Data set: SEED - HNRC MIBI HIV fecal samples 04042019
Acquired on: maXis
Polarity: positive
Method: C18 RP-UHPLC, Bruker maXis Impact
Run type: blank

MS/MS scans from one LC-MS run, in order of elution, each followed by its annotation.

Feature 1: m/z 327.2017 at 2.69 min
73.0630 | 40
87.0432 | 59
89.0607 | 999 (C4H9O2+ (*CCOCCO))
90.0621 | 53
133.0859 | 405
177.1118 | 114
Annotation: C14H30O8, seen as [M+H]+; assigned to heptaethylene glycol, OCCOCCOCCOCCOCCOCCOCCO.
Ranked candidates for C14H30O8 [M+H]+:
heptaethylene glycol, OCCOCCOCCOCCOCCOCCOCCO: 0.97
other: 0.03

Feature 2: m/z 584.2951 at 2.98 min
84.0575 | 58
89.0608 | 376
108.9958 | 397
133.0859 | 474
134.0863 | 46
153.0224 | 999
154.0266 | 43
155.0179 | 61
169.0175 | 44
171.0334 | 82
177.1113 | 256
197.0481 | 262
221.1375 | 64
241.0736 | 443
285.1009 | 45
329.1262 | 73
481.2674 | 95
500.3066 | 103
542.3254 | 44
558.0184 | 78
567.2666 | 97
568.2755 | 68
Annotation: Not annotated.

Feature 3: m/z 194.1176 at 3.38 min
91.0557 | 209
93.0694 | 224 (C7H9+)
105.0695 | 129 (C8H9+)
106.0649 | 134 (C7H8N+)
107.0506 | 149
107.0728 | 292 (C7H9N+•)
108.0805 | 509 (C7H10N+)
117.0621 | 81
118.0652 | 263 (C8H8N+)
119.0741 | 393 (C8H9N+•)
120.0808 | 999 (C8H10N+)
130.0663 | 129 (C9H8N+)
131.0714 | 115
133.0885 | 206
134.0954 | 237
135.0443 | 291 (C8H7O2+)
136.1122 | 574 (C9H14N+)
147.0673 | 616
148.0753 | 433 (C9H10NO+)
148.1118 | 395 (C10H14N+)
158.0955 | 96
194.1161 | 82 (C11H16NO2+ (precursor))
Annotation: C11H16NO2+; most likely C11H15NO2 as [M+H]+. No structure assigned.
Ranked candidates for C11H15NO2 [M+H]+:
N-ethyl-2-hydroxy-N-(3-methylphenyl)acetamide, CCN(C(=O)CO)c1cccc(C)c1: 0.19
N-ethyl-2-hydroxy-N-(2-methylphenyl)acetamide, CCN(C(=O)CO)c1ccccc1C: 0.07
other: 0.74

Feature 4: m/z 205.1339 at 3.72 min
118.0650 | 24
132.0810 | 137 (C9H10N+)
133.0887 | 999
134.0914 | 82
148.1120 | 683 (C10H14N+)
149.1152 | 75
Annotation: C12H17N2O+; most likely C12H16N2O as [M+H]+. No structure assigned.

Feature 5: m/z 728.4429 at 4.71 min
87.0454 | 39
89.0601 | 259 (C4H9O2+)
93.0709 | 58 (C7H9+)
121.0647 | 999 (C8H9O+)
122.0706 | 41
131.0704 | 82
133.0858 | 598
134.0895 | 46
147.0814 | 98
165.0912 | 864
166.0930 | 92
175.0948 | 49
177.1144 | 254
209.1182 | 389 (C12H17O3+)
210.1212 | 49
221.1370 | 76
235.1342 | 44 (C14H19O3+)
260.1260 | 105
297.1693 | 62 (C16H25O5+)
711.4175 | 158 (C34H63O15+)
712.4127 | 70 (C33H62NO15+)
728.4403 | 253 (C34H66NO15+ (precursor))
Annotation: Composition C34H66NO15+; not identified further.

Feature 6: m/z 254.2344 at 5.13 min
69.0709 | 35
85.0507 | 213
109.1010 | 33
149.1140 | 37
158.9293 | 46
170.1907 | 999 (C11H24N+)
171.1944 | 143
195.1907 | 37
212.2118 | 341 (C12H26N3+)
213.2172 | 42
237.2061 | 256
238.2083 | 41
254.2334 | 845 (C13H28N5+ (precursor))
Annotation: C13H28N5+; most likely C13H27N5 as [M+H]+. No structure assigned.

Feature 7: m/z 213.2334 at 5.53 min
70.0656 | 9
71.0871 | 8
81.0714 | 11
85.0767 | 33 (C4H9N2+)
86.0850 | 8
95.0852 | 7
99.0909 | 10
196.2065 | 302 (C13H26N+)
197.2097 | 35
213.2333 | 999 (C13H29N2+ (precursor))
Annotation: C13H29N2+; most likely C13H28N2 as [M+H]+. No structure assigned.

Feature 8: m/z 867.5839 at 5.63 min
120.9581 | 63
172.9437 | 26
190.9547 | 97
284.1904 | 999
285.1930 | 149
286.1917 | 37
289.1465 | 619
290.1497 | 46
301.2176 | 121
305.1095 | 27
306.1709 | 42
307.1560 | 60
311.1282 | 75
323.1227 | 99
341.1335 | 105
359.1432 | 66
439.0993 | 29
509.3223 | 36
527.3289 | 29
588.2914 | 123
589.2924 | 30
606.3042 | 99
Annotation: Not annotated.

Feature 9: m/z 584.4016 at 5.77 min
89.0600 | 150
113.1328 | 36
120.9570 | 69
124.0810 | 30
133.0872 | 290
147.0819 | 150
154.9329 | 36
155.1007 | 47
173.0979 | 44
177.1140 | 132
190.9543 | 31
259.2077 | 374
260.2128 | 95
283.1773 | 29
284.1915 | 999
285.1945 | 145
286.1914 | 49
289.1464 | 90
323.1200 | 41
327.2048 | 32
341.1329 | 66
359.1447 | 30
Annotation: Unknown.

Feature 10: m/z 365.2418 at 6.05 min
112.0369 | 86 (C3H7NNaO2+)
140.0378 | 199
172.9481 | 21
183.0722 | 26
254.2100 | 22
276.1944 | 999 (C15H27NNaO2+)
277.1967 | 164
294.2047 | 371 (C15H29NNaO3+)
295.2055 | 44
365.2415 | 336 (C18H34N2NaO4+ (precursor))
Annotation: C18H34N2NaO4+; most likely C18H34N2O4 as [M+Na]+. No structure assigned. Likely class: Carboxylic acids and derivatives.
Ranked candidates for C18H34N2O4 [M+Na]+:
CCCCCCCCCCCC(=O)N(C)CC(=O)NC(C)C(=O)O (in silico): 0.16
other: 0.84

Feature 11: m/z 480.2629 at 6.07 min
89.0601 | 93 (C4H9O2+)
93.0707 | 25
121.0648 | 425 (C8H9O+)
122.0686 | 66
133.0857 | 203
134.0917 | 31
147.0806 | 59
149.0950 | 32
165.0912 | 490
166.0944 | 47
177.1107 | 77
183.1013 | 31
209.1175 | 161 (C12H17O3+)
227.1292 | 42 (C12H19O4+)
233.1897 | 110 (C16H25O+)
234.1897 | 25
271.1541 | 999 (C14H23O5+)
272.1584 | 277
277.2155 | 86 (C18H29O2+)
383.2804 | 116 (C22H39O5+)
384.2803 | 50
405.2603 | 145
Annotation: C22H42NO8S+; most likely C22H38O8S as [M+NH4]+. No structure assigned. Likely class: Benzene and substituted derivatives.
Ranked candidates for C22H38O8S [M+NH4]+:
CC(C)(C)CC(C)(C)c1ccc(OCCOCCOCCOCCOS(=O)(=O)O)cc1 (in silico): 0.22
other: 0.78

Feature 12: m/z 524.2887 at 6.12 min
89.0603 | 177 (C4H9O2+)
121.0646 | 308 (C8H9O+)
133.0859 | 320
147.0801 | 95
165.0909 | 307
166.0939 | 61
177.1126 | 96
209.1173 | 190 (C12H17O3+)
227.1282 | 66 (C12H19O4+)
233.1916 | 169 (C16H25O+)
234.1921 | 32
271.1529 | 41 (C18H23S+)
277.2173 | 190 (C18H29O2+)
278.2197 | 55
315.1800 | 999 (C16H27O6+)
316.1829 | 165
317.1829 | 24
321.2402 | 26
427.3058 | 358 (C24H43O6+)
428.3082 | 124
444.3339 | 45 (C24H46NO6+)
449.2878 | 154
Annotation: C24H46NO9S+; most likely C24H42O9S as [M+NH4]+. No structure assigned.
Ranked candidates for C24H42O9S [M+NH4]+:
CC(C)(C)CC(C)(C)c1ccc(OCCOCCOCCOCCOCCOS(=O)(=O)O)cc1 (in silico): 0.21
other: 0.79

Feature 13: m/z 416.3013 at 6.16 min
85.1019 | 198 (C6H13+)
89.0605 | 390
93.0717 | 61
119.0855 | 220 (C9H11+)
121.0646 | 999 (C8H9O+)
124.9998 | 58
133.0851 | 205
135.0831 | 140
147.0825 | 187
163.1086 | 60
165.0919 | 602
177.1109 | 112
205.1587 | 983 (C14H21O+)
206.1638 | 170
209.1179 | 146 (C12H17O3+)
227.1281 | 72 (C12H19O4+)
249.1857 | 448
250.1890 | 73
271.1539 | 83 (C14H23O5+)
315.1797 | 603 (C16H27O6+)
316.1837 | 128
399.2768 | 102 (C22H39O6+)
Annotation: C22H42NO6+; most likely C22H38O6 as [M+NH4]+. No structure assigned.

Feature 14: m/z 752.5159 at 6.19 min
87.0446 | 139 (C4H7O2+)
89.0601 | 402 (C4H9O2+)
131.0706 | 156
133.0862 | 999
134.0895 | 73
173.0974 | 34
175.0972 | 194
177.1124 | 530
178.1159 | 49
219.1234 | 87 (C10H19O5+)
221.1389 | 136
259.2068 | 68 (C18H27O+)
265.1644 | 61 (C12H25O6+)
303.2315 | 49 (C20H31O2+)
309.1916 | 52 (C14H29O7+)
353.2201 | 46
397.2438 | 35
485.2948 | 46 (C22H45O11+)
717.4788 | 60 (C38H69O12+)
735.4880 | 113 (C38H71O13+)
736.4922 | 42
752.5157 | 157 (C38H74NO13+ (precursor))
Annotation: C38H74NO13+; most likely C38H70O13 as [M+NH4]+. No structure assigned.
Ranked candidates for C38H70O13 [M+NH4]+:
CC(C)(C)CC(C)(C)c1ccc(OCCOCCOCCOCCOCCOCCOCCOCCOCCOCCOCCOCCO)cc1: 0.48
CCCCCCCCc1ccc(OCCOCCOCCOCCOCCOCCOCCOCCOCCOCCOCCOCCO)cc1: 0.07
other: 0.45

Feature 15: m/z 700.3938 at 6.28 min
89.0600 | 306 (C4H9O2+)
121.0650 | 105 (C8H9O+)
131.0706 | 72
133.0862 | 754
147.0807 | 90
165.0911 | 244
177.1124 | 432
209.1176 | 136 (C12H17O3+)
221.1386 | 123
233.1905 | 397 (C16H25O+)
234.1940 | 72
259.2058 | 65 (C18H27O+)
277.2169 | 774 (C18H29O2+)
278.2203 | 151
321.2428 | 181 (C20H33O3+)
491.2854 | 214 (C24H43O10+)
603.4100 | 677 (C32H59O10+)
604.4133 | 243
620.4364 | 999 (C32H62NO10+)
621.4402 | 391
622.4434 | 77
625.3930 | 120
Annotation: Composition C32H62NO13S+; not identified further.

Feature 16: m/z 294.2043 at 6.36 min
112.0376 | 228 (C3H7NNaO2+)
170.1018 | 14
223.1636 | 21
241.1485 | 20
276.1943 | 21 (C15H27NNaO2+)
277.1659 | 22
284.1924 | 28
294.2049 | 999 (C15H29NNaO3+ (precursor))
Annotation: Composition C15H29NNaO3+; not identified further. Likely class: Carboxylic acids and derivatives.
Ranked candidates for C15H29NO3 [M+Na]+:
N-Dodecanoyl-N-methylglycine, CCCCCCCCCCCC(=O)N(C)CC(=O)O: 0.11
other: 0.89

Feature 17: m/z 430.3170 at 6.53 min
89.0604 | 360
93.0696 | 94 (C7H9+)
119.0860 | 103 (C9H11+)
121.0652 | 999 (C8H9O+)
133.0861 | 535
135.0800 | 71 (C9H11O+)
147.0807 | 213
149.0974 | 87 (C10H13O+)
163.1107 | 83
165.0912 | 642
166.0957 | 129
177.1102 | 100
203.1535 | 78
209.1169 | 323 (C12H17O3+)
219.1746 | 724 (C15H23O+)
220.1781 | 99
227.1278 | 102 (C12H19O4+)
263.2025 | 506
315.1808 | 533 (C16H27O6+)
316.1860 | 775
317.1843 | 87
413.2887 | 78 (C23H41O6+)
Annotation: C23H44NO6+; most likely C23H40O6 as [M+NH4]+. No structure assigned.

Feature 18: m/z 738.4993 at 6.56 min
89.0607 | 477 (C4H9O2+)
121.0658 | 237 (C8H9O+)
124.0803 | 140
131.0719 | 211
133.0855 | 999
147.0807 | 142
155.0993 | 135
165.0895 | 196
175.0978 | 167
177.1128 | 814
219.1223 | 97 (C10H19O5+)
219.1746 | 383 (C15H23O+)
221.1378 | 230
233.1895 | 332 (C16H25O+)
263.2020 | 544 (C17H27O2+)
264.2029 | 161
277.2178 | 390 (C18H29O2+)
278.2195 | 113
289.2183 | 119 (C19H29O2+)
307.2284 | 125 (C19H31O3+)
721.4672 | 124
738.4946 | 259 (C37H72NO13+ (precursor))
Annotation: C37H72NO13+; most likely C37H68O13 as [M+NH4]+. No structure assigned.

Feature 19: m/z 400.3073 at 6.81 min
89.0606 | 188
93.0704 | 71 (C7H9+)
103.0547 | 26
119.0856 | 26
121.0654 | 999 (C8H9O+)
122.0688 | 88
133.0867 | 229
135.0813 | 29
147.0816 | 112
149.0972 | 35
163.1127 | 33
165.0920 | 575
166.0953 | 74
177.1145 | 54
183.1029 | 39
209.1183 | 128 (C12H17O3+)
227.1305 | 30
233.1913 | 276
234.1950 | 46
271.1552 | 499 (C14H23O5+)
272.1582 | 73
277.2179 | 102
Annotation: C22H42NO5+; most likely C22H38O5 as [M+NH4]+. No structure assigned.
Ranked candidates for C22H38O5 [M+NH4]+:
Triton X-45(n=4), CC(C)(C)CC(C)(C)c1ccc(OCCOCCOCCOCCO)cc1: 0.32
other: 0.68

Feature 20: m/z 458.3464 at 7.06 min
89.0601 | 445
93.0698 | 72 (C7H9+)
119.0498 | 47 (C8H7O+)
121.0649 | 999 (C8H9O+)
122.0679 | 117
133.0864 | 550
134.0897 | 55
147.0802 | 249
165.0909 | 830
166.0949 | 122
177.1116 | 105
209.1173 | 278 (C12H17O3+)
210.1211 | 46
227.1268 | 83
247.2062 | 730 (C17H27O+)
248.2104 | 145
271.1537 | 67 (C14H23O5+)
291.2323 | 407
292.2372 | 118
315.1800 | 831 (C16H27O6+)
316.1835 | 134
441.3202 | 119 (C25H45O6+)
Annotation: C25H48NO6+; most likely C25H44O6 as [M+NH4]+. No structure assigned.
Ranked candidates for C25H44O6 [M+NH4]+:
CCCCCCC(C)(C)c1ccc(OCCOCCOCCOCCOCCO)cc1: 0.43
CCCCCCCCCc1ccc(OCCOCCOCCOCCOCCO)cc1: 0.11
CCCCCC(C)(CC)c1ccc(OCCOCCOCCOCCOCCO)cc1: 0.04
CCC(C)CCC(CC)c1ccc(OCCOCCOCCOCCOCCO)cc1: 0.04
other: 0.38

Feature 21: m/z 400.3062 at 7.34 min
85.1020 | 58 (C6H13+)
89.0598 | 351
91.0581 | 51
93.0700 | 139 (C7H9+)
103.0538 | 48 (C8H7+)
107.0714 | 65 (C4H11O3+)
119.0838 | 48
121.0654 | 999 (C8H9O+)
122.0670 | 47
133.0859 | 219
135.1165 | 47 (C10H15+)
147.0812 | 95
165.0917 | 796
166.0930 | 69
177.1106 | 51
183.1010 | 73 (C10H15O3+)
209.1179 | 121 (C12H17O3+)
233.1888 | 388
271.1534 | 679 (C14H23O5+)
272.1586 | 60
273.1550 | 58
277.2180 | 217
Annotation: C22H42NO5+; most likely C22H38O5 as [M+NH4]+. No structure assigned.
Ranked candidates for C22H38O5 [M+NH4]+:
Triton X-45(n=4), CC(C)(C)CC(C)(C)c1ccc(OCCOCCOCCOCCO)cc1: 0.24
other: 0.76

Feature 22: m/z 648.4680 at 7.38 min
89.0596 | 496
119.0489 | 97 (C8H7O+)
121.0646 | 329 (C8H9O+)
133.0859 | 999
135.0792 | 171
147.0796 | 152
149.0970 | 342 (C10H13O+)
163.1123 | 140 (C11H15O+)
165.0902 | 375
177.1124 | 584
209.1166 | 205 (C12H17O3+)
221.1387 | 164
261.2209 | 312 (C18H29O+)
270.3174 | 169 (C18H40N+)
277.2162 | 109 (C18H29O2+)
305.2484 | 748 (C20H33O2+)
306.2512 | 206
349.2750 | 98 (C22H37O3+)
491.2855 | 356 (C24H43O10+)
631.4402 | 396 (C34H63O10+)
632.4443 | 94
648.4688 | 242 (C34H66NO10+ (precursor))
Annotation: C34H66NO10+; most likely C34H62O10 as [M+NH4]+. No structure assigned.

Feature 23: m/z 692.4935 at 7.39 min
89.0602 | 491 (C4H9O2+)
121.0638 | 259
133.0861 | 999
135.0828 | 73
147.0803 | 232
165.0916 | 201
166.0948 | 97
175.0957 | 85
177.1135 | 546
191.1076 | 85 (C12H15O2+)
235.1343 | 129 (C14H19O3+)
261.2218 | 300 (C18H29O+)
262.2252 | 136
270.3159 | 329 (C18H40N+)
297.1680 | 74
305.2470 | 720 (C20H33O2+)
306.2526 | 155
535.3101 | 169 (C26H47O11+)
536.3149 | 81
622.0274 | 74
675.4697 | 353 (C36H67O11+)
692.4929 | 351 (C36H70NO11+ (precursor))
Annotation: Composition C36H70NO11+; not identified further.

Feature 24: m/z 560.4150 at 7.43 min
85.0989 | 70
89.0599 | 494
121.0645 | 656 (C8H9O+)
133.0857 | 999
135.0818 | 207
147.0809 | 220
149.0952 | 193
165.0908 | 483
166.0943 | 67
167.0977 | 60
177.1130 | 332
207.1398 | 73
209.1182 | 303 (C12H17O3+)
221.1373 | 87
233.1911 | 100 (C16H25O+)
254.2160 | 64
261.2237 | 250
305.2482 | 480 (C20H33O2+)
349.2703 | 80
403.2316 | 468 (C20H35O8+)
404.2344 | 88
543.3824 | 159
Annotation: C30H58NO8+; most likely C30H54O8 as [M+NH4]+. No structure assigned.

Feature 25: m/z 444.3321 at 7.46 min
87.0443 | 999 (C4H7O2+)
88.0473 | 115
89.0599 | 288
119.0484 | 80
121.0645 | 913 (C8H9O+)
133.0861 | 585
147.0807 | 221
151.0954 | 95
159.1189 | 62
165.0917 | 830
166.0947 | 108
177.1128 | 98
209.1201 | 289 (C15H15N+•)
210.1199 | 62
233.1907 | 940 (C16H25O+)
234.1935 | 225
271.1556 | 124 (C14H23O5+)
277.2159 | 600
278.2208 | 132
315.1803 | 948 (C16H27O6+)
316.1822 | 132
427.3020 | 107
Annotation: Composition C24H46NO6+; not identified further.
